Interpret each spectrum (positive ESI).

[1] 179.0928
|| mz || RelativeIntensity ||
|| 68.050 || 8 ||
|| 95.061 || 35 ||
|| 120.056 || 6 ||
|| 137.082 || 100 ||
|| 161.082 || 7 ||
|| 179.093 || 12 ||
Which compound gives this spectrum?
Ion formula C8H11N4O+; adduct and structure open. Observed at 0.1 min.
Peak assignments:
- 68.050: C4H6N+
- 95.061: C5H7N2+
- 120.056: C6H6N3+
- 137.082: C6H9N4+
- 161.082: C8H9N4+
- 179.093: C8H11N4O+ (precursor)

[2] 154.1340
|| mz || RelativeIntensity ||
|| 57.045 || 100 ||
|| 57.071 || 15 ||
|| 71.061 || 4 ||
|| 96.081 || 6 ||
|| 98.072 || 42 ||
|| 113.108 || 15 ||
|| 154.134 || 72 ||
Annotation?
Likely formula C8H15N3 ([M+H]+, ion C8H16N3+). Observed at 0.1 min.
Peak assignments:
- 57.045: C2H5N2+
- 57.071: C4H9+
- 71.061: C3H7N2+
- 96.081: C6H10N+
- 98.072: C4H8N3+
- 113.108: C6H13N2+
- 154.134: C8H16N3+ (precursor)

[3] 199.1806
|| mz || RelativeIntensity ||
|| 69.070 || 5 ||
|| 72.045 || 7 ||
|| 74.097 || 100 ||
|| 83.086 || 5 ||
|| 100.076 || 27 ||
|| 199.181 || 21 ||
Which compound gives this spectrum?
Likely formula C11H22N2O ([M+H]+, ion C11H23N2O+). Likely class: Organic carbonic acids and derivatives. Observed at 0.1 min.
Peak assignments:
- 69.070: C5H9+
- 72.045: C3H6NO+
- 74.097: C4H12N+
- 83.086: C6H11+
- 100.076: C5H10NO+
- 199.181: C11H23N2O+ (precursor)
Chance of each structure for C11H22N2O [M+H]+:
- 3-cyclohexyl-1,1-diethylurea, CCN(CC)C(=O)NC1CCCCC1: 0.20
- none of these: 0.80

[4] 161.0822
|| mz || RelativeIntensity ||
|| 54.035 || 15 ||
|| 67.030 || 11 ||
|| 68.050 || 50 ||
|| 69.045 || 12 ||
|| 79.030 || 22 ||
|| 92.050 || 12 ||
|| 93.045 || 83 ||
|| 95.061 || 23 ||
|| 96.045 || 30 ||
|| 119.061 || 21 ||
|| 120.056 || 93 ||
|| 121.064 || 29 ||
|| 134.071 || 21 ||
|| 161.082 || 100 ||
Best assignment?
Ion formula C8H9N4+; adduct and structure open. Observed at 0.1 min.
Peak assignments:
- 54.035: C3H4N+
- 67.030: C3H3N2+
- 68.050: C4H6N+
- 69.045: C3H5N2+
- 79.030: C4H3N2+
- 92.050: C6H6N+
- 93.045: C5H5N2+
- 95.061: C5H7N2+
- 119.061: C7H7N2+
- 120.056: C6H6N3+
- 121.064: C6H7N3+•
- 134.071: C7H8N3+
- 161.082: C8H9N4+ (precursor)

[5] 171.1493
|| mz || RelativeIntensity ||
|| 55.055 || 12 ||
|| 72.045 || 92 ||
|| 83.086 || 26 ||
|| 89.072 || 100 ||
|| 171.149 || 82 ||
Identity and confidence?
Likely formula C9H18N2O ([M+H]+, ion C9H19N2O+). Observed at 0.2 min.
Peak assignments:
- 55.055: C4H7+
- 72.045: C3H6NO+
- 83.086: C6H11+
- 89.072: C3H9N2O+
- 171.149: C9H19N2O+ (precursor)
Chance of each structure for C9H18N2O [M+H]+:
- 3-Cyclohexyl-1,1-dimethylurea, CN(C)C(=O)NC1CCCCC1: 0.14
- none of these: 0.86

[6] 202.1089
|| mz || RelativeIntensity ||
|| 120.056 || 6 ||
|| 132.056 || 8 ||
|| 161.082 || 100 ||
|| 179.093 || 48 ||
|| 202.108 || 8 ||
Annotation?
Ion formula C10H12N5+; adduct and structure open. Observed at 0.3 min.
Peak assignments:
- 120.056: C6H6N3+
- 132.056: C7H6N3+
- 161.082: C8H9N4+
- 202.108: C10H12N5+ (precursor)

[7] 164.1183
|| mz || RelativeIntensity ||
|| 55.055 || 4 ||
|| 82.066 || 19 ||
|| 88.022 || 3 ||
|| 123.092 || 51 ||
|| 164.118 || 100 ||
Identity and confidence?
Ion formula C9H14N3+; adduct and structure open. Observed at 0.3 min.
Peak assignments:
- 55.055: C4H7+
- 82.066: C5H8N+
- 123.092: C7H11N2+
- 164.118: C9H14N3+ (precursor)

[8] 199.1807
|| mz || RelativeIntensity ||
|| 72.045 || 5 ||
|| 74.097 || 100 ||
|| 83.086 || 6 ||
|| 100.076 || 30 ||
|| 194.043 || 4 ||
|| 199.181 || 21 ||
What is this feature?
Likely formula C11H22N2O ([M+H]+, ion C11H23N2O+). Observed at 0.5 min.
Peak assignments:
- 72.045: C3H6NO+
- 74.097: C4H12N+
- 83.086: C6H11+
- 100.076: C5H10NO+
- 199.181: C11H23N2O+ (precursor)
Chance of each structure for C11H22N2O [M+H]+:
- 3-cyclohexyl-1,1-diethylurea, CCN(CC)C(=O)NC1CCCCC1: 0.20
- none of these: 0.80

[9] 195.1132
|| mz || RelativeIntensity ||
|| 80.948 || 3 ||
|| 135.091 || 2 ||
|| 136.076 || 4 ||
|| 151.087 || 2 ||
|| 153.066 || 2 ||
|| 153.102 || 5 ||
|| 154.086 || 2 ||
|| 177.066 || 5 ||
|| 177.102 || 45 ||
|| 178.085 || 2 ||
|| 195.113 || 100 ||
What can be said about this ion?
Ion formula C10H15N2O2+; adduct and structure open. Observed at 0.9 min.
Peak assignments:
- 135.091: C8H11N2+
- 136.076: C8H10NO+
- 151.087: C8H11N2O+
- 153.066: C7H9N2O2+
- 153.102: C8H13N2O+
- 177.102: C10H13N2O+
- 195.113: C10H15N2O2+ (precursor)
Chance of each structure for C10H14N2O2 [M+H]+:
- Laccarin, CC(O)=C1C(O)=NC2C1=NCCC2C: 0.11
- none of these: 0.89

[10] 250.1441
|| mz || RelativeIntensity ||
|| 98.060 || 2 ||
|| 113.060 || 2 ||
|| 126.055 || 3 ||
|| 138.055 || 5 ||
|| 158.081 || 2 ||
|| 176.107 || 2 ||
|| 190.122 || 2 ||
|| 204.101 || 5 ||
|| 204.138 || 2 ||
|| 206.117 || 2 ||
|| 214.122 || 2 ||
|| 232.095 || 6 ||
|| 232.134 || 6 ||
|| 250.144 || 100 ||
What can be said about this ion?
Ion formula C14H20NO3+; adduct and structure open. Observed at 1.0 min.
Peak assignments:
- 98.060: C5H8NO+
- 113.060: C6H9O2+
- 126.055: C6H8NO2+
- 138.055: C7H8NO2+
- 158.081: C7H12NO3+
- 176.107: C11H14NO+
- 204.138: C13H18NO+
- 206.117: C12H16NO2+
- 232.134: C14H18NO2+
- 250.144: C14H20NO3+ (precursor)

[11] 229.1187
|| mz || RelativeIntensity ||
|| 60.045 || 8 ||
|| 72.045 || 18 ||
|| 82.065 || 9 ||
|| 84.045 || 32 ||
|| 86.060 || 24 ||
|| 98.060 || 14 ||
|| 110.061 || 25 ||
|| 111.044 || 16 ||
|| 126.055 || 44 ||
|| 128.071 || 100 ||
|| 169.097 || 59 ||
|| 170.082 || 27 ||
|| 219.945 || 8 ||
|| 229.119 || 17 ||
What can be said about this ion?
Ion formula C10H17N2O4+; adduct and structure open. Observed at 1.0 min.
Peak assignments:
- 60.045: C2H6NO+
- 72.045: C3H6NO+
- 82.065: C5H8N+
- 84.045: C4H6NO+
- 86.060: C4H8NO+
- 98.060: C5H8NO+
- 110.061: C6H8NO+
- 111.044: C6H7O2+
- 126.055: C6H8NO2+
- 128.071: C6H10NO2+
- 169.097: C8H13N2O2+
- 170.082: C8H12NO3+
- 229.119: C10H17N2O4+ (precursor)
Chance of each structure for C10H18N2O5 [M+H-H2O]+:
- CC(=O)NC1C(O)OC(C)C(O)C1NC(C)=O: 0.07
- 2,4-diacetamido-2,4,6-trideoxy-altrose, CC(=O)NC1C(C)OC(O)C(NC(C)=O)C1O: 0.05
- none of these: 0.88

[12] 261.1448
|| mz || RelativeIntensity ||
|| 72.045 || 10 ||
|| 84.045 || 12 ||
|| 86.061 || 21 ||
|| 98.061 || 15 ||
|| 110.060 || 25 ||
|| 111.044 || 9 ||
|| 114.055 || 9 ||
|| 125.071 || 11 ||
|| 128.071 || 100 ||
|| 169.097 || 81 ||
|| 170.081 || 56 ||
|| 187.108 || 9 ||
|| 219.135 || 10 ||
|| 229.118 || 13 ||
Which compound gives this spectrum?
Likely formula C11H20N2O5 ([M+H]+, ion C11H21N2O5+). Observed at 1.1 min.
Peak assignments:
- 72.045: C3H6NO+
- 84.045: C4H6NO+
- 86.061: C4H8NO+
- 98.061: C5H8NO+
- 110.060: C6H8NO+
- 111.044: C6H7O2+
- 114.055: C5H8NO2+
- 125.071: C6H9N2O+
- 128.071: C6H10NO2+
- 169.097: C8H13N2O2+
- 170.081: C8H12NO3+
- 187.108: C8H15N2O3+
- 219.135: C9H19N2O4+

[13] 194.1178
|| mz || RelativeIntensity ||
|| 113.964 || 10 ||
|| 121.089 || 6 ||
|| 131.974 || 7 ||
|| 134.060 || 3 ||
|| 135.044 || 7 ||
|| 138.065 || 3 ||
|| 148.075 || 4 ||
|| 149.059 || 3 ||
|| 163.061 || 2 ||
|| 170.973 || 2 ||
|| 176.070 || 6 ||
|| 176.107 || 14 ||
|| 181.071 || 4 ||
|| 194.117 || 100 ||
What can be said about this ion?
Ion formula C11H16NO2+; adduct and structure open. Observed at 1.1 min.
Peak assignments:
- 121.089: C8H11N+•
- 134.060: C8H8NO+
- 135.044: C8H7O2+
- 148.075: C9H10NO+
- 149.059: C9H9O2+
- 176.107: C11H14NO+
- 194.117: C11H16NO2+ (precursor)

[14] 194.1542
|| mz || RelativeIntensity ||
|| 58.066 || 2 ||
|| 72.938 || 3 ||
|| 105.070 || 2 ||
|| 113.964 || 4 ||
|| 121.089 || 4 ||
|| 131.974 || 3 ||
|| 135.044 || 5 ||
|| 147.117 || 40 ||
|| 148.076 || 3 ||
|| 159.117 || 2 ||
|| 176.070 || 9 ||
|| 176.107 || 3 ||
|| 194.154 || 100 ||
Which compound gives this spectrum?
Ion formula C12H20NO+; adduct and structure open. Observed at 1.1 min.
Peak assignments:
- 58.066: C3H8N+
- 105.070: C8H9+
- 147.117: C11H15+
- 159.117: C12H15+
- 194.154: C12H20NO+ (precursor)

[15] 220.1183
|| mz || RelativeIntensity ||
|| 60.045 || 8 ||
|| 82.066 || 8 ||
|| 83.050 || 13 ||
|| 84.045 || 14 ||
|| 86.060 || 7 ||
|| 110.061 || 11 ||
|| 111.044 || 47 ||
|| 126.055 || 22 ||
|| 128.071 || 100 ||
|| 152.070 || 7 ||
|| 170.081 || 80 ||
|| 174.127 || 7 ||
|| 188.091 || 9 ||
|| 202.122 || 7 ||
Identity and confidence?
Likely formula C9H17NO5 ([M+H]+, ion C9H18NO5+). Observed at 1.2 min.
Peak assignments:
- 60.045: C2H6NO+
- 82.066: C5H8N+
- 83.050: C5H7O+
- 84.045: C4H6NO+
- 86.060: C4H8NO+
- 110.061: C6H8NO+
- 111.044: C6H7O2+
- 126.055: C6H8NO2+
- 128.071: C6H10NO2+
- 152.070: C8H10NO2+
- 170.081: C8H12NO3+

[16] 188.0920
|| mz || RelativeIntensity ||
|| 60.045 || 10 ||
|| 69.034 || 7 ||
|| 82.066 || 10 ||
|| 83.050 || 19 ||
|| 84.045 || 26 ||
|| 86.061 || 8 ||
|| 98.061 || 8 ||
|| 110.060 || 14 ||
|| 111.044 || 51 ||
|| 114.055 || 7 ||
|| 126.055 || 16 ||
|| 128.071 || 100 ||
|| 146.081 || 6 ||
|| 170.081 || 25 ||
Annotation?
Ion formula C8H14NO4+; adduct and structure open. May be an in-source fragment. Observed at 1.2 min.
Peak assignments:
- 60.045: C2H6NO+
- 69.034: C4H5O+
- 82.066: C5H8N+
- 83.050: C5H7O+
- 84.045: C4H6NO+
- 86.061: C4H8NO+
- 98.061: C5H8NO+
- 110.060: C6H8NO+
- 111.044: C6H7O2+
- 114.055: C5H8NO2+
- 126.055: C6H8NO2+
- 128.071: C6H10NO2+
- 146.081: C6H12NO3+
- 170.081: C8H12NO3+

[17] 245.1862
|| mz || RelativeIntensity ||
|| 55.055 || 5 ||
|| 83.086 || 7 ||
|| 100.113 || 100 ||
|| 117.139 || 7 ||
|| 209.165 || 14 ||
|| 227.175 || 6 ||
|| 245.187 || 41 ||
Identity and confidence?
Likely formula C12H24N2O3 ([M+H]+, ion C12H25N2O3+). Observed at 1.2 min.
Peak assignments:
- 55.055: C4H7+
- 83.086: C6H11+
- 100.113: C6H14N+
- 117.139: C6H17N2+
- 209.165: C12H21N2O+
- 227.175: C12H23N2O2+
- 245.187: C12H25N2O3+ (precursor)
Chance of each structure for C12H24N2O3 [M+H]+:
- 6-(6-aminohexylamino)-6-oxohexanoic acid, NCCCCCCNC(=O)CCCCC(=O)O (in silico): 0.22
- none of these: 0.78

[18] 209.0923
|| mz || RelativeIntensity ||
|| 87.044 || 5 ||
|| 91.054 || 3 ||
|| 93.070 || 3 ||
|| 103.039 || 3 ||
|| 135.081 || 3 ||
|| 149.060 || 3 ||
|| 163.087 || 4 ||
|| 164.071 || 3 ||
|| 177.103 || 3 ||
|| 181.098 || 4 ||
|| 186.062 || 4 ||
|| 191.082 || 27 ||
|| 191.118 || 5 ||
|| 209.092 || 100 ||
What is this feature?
Ion formula C10H13N2O3+; adduct and structure open. Observed at 1.3 min.
Peak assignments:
- 87.044: C4H7O2+
- 91.054: C7H7+
- 93.070: C7H9+
- 103.039: C4H7O3+
- 135.081: C9H11O+
- 149.060: C9H9O2+
- 163.087: C9H11N2O+
- 164.071: C9H10NO2+
- 181.098: C9H13N2O2+
- 191.082: C10H11N2O2+
- 209.092: C10H13N2O3+ (precursor)
Chance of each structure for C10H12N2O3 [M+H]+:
- Allobarbital, C=CCC1(CC=C)C(=O)NC(=O)NC1=O: 0.37
- none of these: 0.63

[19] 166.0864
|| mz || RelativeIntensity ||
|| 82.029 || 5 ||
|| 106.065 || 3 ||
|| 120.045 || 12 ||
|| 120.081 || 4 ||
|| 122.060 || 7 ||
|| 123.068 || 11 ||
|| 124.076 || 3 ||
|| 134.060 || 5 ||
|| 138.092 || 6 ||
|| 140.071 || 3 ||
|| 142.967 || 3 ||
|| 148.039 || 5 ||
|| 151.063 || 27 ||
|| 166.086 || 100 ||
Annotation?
Ion formula C9H12NO2+; adduct and structure open. Observed at 1.3 min.
Peak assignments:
- 82.029: C4H4NO+
- 106.065: C7H8N+
- 120.045: C7H6NO+
- 120.081: C8H10N+
- 122.060: C7H8NO+
- 123.068: C7H9NO+•
- 124.076: C7H10NO+
- 134.060: C8H8NO+
- 138.092: C8H12NO+
- 140.071: C7H10NO2+
- 151.063: C8H9NO2+•
- 166.086: C9H12NO2+ (precursor)

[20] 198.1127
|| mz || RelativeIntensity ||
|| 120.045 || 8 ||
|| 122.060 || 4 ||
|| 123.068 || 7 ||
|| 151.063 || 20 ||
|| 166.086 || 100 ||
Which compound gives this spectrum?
Likely formula C10H15NO3 ([M+H]+, ion C10H16NO3+). Observed at 1.3 min.
Peak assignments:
- 120.045: C7H6NO+
- 122.060: C7H8NO+
- 151.063: C8H9NO2+•
- 166.086: C9H12NO2+

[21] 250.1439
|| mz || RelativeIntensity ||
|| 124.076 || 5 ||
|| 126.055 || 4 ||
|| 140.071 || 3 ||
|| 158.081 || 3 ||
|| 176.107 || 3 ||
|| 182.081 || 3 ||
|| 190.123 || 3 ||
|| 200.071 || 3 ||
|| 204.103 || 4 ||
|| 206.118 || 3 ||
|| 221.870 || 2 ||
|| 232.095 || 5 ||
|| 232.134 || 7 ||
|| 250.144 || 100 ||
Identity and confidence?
Ion formula C14H20NO3+; adduct and structure open. Observed at 1.3 min.
Peak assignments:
- 124.076: C7H10NO+
- 126.055: C6H8NO2+
- 140.071: C7H10NO2+
- 158.081: C7H12NO3+
- 176.107: C11H14NO+
- 182.081: C9H12NO3+
- 190.123: C12H16NO+
- 204.103: C12H14NO2+
- 206.118: C12H16NO2+
- 232.134: C14H18NO2+
- 250.144: C14H20NO3+ (precursor)

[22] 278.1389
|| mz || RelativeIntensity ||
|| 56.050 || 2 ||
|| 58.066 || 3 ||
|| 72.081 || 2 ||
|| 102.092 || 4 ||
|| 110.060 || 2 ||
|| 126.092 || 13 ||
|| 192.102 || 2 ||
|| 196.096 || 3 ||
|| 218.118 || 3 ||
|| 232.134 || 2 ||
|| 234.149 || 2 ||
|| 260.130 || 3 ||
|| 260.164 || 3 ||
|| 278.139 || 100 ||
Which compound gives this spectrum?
Ion formula C15H20NO4+; adduct and structure open. Observed at 1.4 min.
Peak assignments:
- 56.050: C3H6N+
- 58.066: C3H8N+
- 72.081: C4H10N+
- 102.092: C5H12NO+
- 110.060: C6H8NO+
- 126.092: C7H12NO+
- 192.102: C11H14NO2+
- 196.096: C10H14NO3+
- 218.118: C13H16NO2+
- 232.134: C14H18NO2+
- 234.149: C14H20NO2+
- 278.139: C15H20NO4+ (precursor)

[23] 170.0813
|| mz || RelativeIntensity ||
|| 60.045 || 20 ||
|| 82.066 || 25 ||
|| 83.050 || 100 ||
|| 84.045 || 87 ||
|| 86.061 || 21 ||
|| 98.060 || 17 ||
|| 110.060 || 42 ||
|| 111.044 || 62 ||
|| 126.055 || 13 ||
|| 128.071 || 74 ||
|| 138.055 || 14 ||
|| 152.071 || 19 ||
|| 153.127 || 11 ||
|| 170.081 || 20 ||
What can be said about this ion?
Ion formula C8H12NO3+; adduct and structure open. Observed at 1.4 min.
Peak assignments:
- 60.045: C2H6NO+
- 82.066: C5H8N+
- 83.050: C5H7O+
- 84.045: C4H6NO+
- 86.061: C4H8NO+
- 98.060: C5H8NO+
- 110.060: C6H8NO+
- 111.044: C6H7O2+
- 126.055: C6H8NO2+
- 128.071: C6H10NO2+
- 138.055: C7H8NO2+
- 152.071: C8H10NO2+
- 170.081: C8H12NO3+ (precursor)

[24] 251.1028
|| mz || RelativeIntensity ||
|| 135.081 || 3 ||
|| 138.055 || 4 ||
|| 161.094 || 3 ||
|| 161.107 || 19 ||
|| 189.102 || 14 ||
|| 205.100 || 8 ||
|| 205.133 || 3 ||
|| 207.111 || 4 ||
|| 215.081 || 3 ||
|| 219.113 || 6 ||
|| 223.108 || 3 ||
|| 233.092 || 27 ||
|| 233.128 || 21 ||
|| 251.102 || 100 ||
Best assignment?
Ion formula C12H15N2O4+; adduct and structure open. Observed at 1.4 min.
Peak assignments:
- 135.081: C9H11O+
- 138.055: C7H8NO2+
- 161.107: C10H13N2+
- 189.102: C11H13N2O+
- 215.081: C12H11N2O2+
- 223.108: C11H15N2O3+
- 233.092: C12H13N2O3+
- 251.102: C12H15N2O4+ (precursor)

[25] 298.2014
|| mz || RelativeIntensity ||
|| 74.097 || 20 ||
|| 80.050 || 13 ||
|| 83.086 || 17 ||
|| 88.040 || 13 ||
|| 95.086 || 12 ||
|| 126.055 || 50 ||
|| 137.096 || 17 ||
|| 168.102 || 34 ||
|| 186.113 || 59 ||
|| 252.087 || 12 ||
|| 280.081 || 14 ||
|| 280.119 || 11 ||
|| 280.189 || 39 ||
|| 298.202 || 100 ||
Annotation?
Ion formula C16H28NO4+; adduct and structure open. Observed at 1.4 min.
Peak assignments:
- 74.097: C4H12N+
- 80.050: C5H6N+
- 83.086: C6H11+
- 88.040: C3H6NO2+
- 95.086: C7H11+
- 126.055: C6H8NO2+
- 137.096: C9H13O+
- 168.102: C9H14NO2+
- 186.113: C9H16NO3+
- 298.202: C16H28NO4+ (precursor)

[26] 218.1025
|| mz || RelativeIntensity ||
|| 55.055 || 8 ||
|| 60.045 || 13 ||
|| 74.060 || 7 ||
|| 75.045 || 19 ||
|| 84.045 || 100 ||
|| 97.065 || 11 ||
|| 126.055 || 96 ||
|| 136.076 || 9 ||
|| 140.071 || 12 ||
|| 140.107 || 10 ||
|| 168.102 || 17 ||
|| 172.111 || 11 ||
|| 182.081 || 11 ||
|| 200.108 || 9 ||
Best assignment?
Ion formula C9H16NO5+; adduct and structure open. Observed at 1.4 min.
Peak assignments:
- 55.055: C4H7+
- 60.045: C2H6NO+
- 74.060: C3H8NO+
- 75.045: C3H7O2+
- 84.045: C4H6NO+
- 97.065: C6H9O+
- 126.055: C6H8NO2+
- 136.076: C8H10NO+
- 140.071: C7H10NO2+
- 140.107: C8H14NO+
- 182.081: C9H12NO3+
Chance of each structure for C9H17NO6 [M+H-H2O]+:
- COCC1OC(O)C(NC(C)=O)C(O)C1O: 0.16
- COC1C(CO)OC(O)C(NC(C)=O)C1O: 0.05
- COC1C(O)C(CO)OC(O)C1NC(C)=O: 0.03
- none of these: 0.76

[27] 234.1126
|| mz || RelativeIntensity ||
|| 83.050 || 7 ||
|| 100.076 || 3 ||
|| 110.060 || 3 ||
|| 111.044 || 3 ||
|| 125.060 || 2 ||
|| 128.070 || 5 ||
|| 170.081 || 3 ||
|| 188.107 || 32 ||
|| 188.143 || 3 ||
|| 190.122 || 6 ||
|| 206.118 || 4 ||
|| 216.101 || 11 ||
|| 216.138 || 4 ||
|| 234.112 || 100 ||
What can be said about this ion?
Ion formula C13H16NO3+; adduct and structure open. Observed at 1.5 min.
Peak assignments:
- 83.050: C5H7O+
- 100.076: C5H10NO+
- 110.060: C6H8NO+
- 111.044: C6H7O2+
- 125.060: C7H9O2+
- 128.070: C6H10NO2+
- 170.081: C8H12NO3+
- 188.107: C12H14NO+
- 206.118: C12H16NO2+
- 234.112: C13H16NO3+ (precursor)

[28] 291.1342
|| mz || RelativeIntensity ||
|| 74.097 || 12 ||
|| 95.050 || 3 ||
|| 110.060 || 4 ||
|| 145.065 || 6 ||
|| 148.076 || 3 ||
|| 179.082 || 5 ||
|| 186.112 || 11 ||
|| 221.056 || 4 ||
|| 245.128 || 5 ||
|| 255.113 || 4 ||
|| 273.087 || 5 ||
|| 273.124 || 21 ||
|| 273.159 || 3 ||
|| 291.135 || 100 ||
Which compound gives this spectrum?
Ion formula C15H19N2O4+; adduct and structure open. Observed at 1.5 min.
Peak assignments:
- 74.097: C4H12N+
- 95.050: C6H7O+
- 110.060: C6H8NO+
- 145.065: C10H9O+
- 148.076: C9H10NO+
- 179.082: C9H11N2O2+
- 186.112: C9H16NO3+
- 221.056: C10H9N2O4+
- 245.128: C14H17N2O2+
- 255.113: C15H15N2O2+
- 273.124: C15H17N2O3+
- 291.135: C15H19N2O4+ (precursor)

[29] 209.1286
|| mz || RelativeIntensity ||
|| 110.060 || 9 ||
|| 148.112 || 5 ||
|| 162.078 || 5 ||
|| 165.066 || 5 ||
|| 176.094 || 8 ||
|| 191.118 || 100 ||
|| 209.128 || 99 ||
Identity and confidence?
Ion formula C11H17N2O2+; adduct and structure open. Observed at 1.5 min.
Peak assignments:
- 110.060: C6H8NO+
- 148.112: C10H14N+
- 165.066: C8H9N2O2+
- 191.118: C11H15N2O+
- 209.128: C11H17N2O2+ (precursor)

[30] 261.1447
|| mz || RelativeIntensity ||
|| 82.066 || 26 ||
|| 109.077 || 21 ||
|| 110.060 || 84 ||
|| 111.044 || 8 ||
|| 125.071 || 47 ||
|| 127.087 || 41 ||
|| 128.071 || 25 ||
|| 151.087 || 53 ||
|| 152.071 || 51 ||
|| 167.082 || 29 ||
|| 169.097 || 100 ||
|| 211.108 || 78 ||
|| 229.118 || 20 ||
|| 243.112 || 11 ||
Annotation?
Likely formula C11H20N2O5 ([M+H]+, ion C11H21N2O5+). Observed at 1.5 min.
Peak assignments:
- 82.066: C5H8N+
- 109.077: C6H9N2+
- 110.060: C6H8NO+
- 111.044: C6H7O2+
- 125.071: C6H9N2O+
- 127.087: C6H11N2O+
- 128.071: C6H10NO2+
- 151.087: C8H11N2O+
- 152.071: C8H10NO2+
- 167.082: C8H11N2O2+
- 169.097: C8H13N2O2+
- 211.108: C10H15N2O3+
- 229.118: C10H17N2O4+

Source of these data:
Source given for the study: environmental samples
Instrument: Q Exactive
Method: LC-MS/MS positive mode, Q Exactive
Setting: shipboard incubation experiment
Time: start (T0)
Material: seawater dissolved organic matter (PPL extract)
Depth: 125m
Study: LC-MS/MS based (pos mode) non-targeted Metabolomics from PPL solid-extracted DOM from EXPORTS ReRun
